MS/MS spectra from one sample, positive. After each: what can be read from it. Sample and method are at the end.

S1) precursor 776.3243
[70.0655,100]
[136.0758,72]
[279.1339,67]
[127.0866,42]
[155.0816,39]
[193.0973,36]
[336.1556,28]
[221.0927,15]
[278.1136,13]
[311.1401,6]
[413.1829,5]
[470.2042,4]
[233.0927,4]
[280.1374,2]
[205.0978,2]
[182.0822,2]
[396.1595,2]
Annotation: Ion C38H46N7O11+, likely [M+H]+ of C38H45N7O11; structure open. Class: Polypeptides. RT 2.8 min.
Candidates for C38H45N7O11 [M+H]+, with the chance of each: NCC(=O)NC(Cc1ccc(O)cc1)C(=O)NCC(=O)NC(Cc1ccc(O)cc1)C(=O)NCC(=O)N1CCCC1C(=O)NC(Cc1ccc(O)cc1)C(=O)O (in silico) 18% | none of these 82%

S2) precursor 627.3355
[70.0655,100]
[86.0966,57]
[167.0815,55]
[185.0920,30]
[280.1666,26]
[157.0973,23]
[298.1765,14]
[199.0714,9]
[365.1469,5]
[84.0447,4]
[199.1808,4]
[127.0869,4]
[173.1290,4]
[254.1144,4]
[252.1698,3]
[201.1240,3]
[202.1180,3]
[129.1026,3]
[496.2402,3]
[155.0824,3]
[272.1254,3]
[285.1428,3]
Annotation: Composition C28H47N6O10+; not identified further. Class: Carboxylic acids and derivatives. RT 2.8 min.

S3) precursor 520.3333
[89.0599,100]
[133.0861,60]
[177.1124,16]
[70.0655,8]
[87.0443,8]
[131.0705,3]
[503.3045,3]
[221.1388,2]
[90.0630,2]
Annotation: Composition C22H50NO12+; not identified further. RT 2.9 min.

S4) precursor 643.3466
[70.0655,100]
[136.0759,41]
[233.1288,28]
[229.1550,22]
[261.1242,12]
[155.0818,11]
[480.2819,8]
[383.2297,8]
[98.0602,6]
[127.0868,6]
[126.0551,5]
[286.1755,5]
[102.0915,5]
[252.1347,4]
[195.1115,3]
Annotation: Ion C32H47N6O8+, likely [M+H]+ of C32H46N6O8; structure open. Class: Polypeptides. RT 2.9 min.
Candidates for C32H46N6O8 [M+H]+, with the chance of each: CCC(C)C(NC(=O)C1CCCN1C(=O)CNC(=O)C1CCCN1C(=O)C1CCCN1C(=O)C(N)Cc1ccc(O)cc1)C(=O)O (in silico) 9% | CC(C)CC(NC(=O)C1CCCN1C(=O)CNC(=O)C1CCCN1C(=O)C1CCCN1C(=O)C(N)Cc1ccc(O)cc1)C(=O)O (in silico) 7% | none of these 84%

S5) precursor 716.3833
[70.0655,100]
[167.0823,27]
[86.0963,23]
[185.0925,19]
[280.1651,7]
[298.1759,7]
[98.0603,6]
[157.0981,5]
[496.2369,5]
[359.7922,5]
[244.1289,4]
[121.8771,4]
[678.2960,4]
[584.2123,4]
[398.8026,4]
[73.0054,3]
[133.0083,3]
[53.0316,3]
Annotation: Ion C31H54N7O12+, likely [M+H]+ of C31H53N7O12; structure open. RT 2.9 min.

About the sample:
Sample origin: Homo sapiens
Acquired on: Q Exactive
Preparation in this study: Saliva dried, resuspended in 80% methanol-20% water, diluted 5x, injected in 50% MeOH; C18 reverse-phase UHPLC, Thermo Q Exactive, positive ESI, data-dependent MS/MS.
Time: 19:00 h
Material: saliva
Extract: 80% methanol
Study: SEED - Saliva Dataset
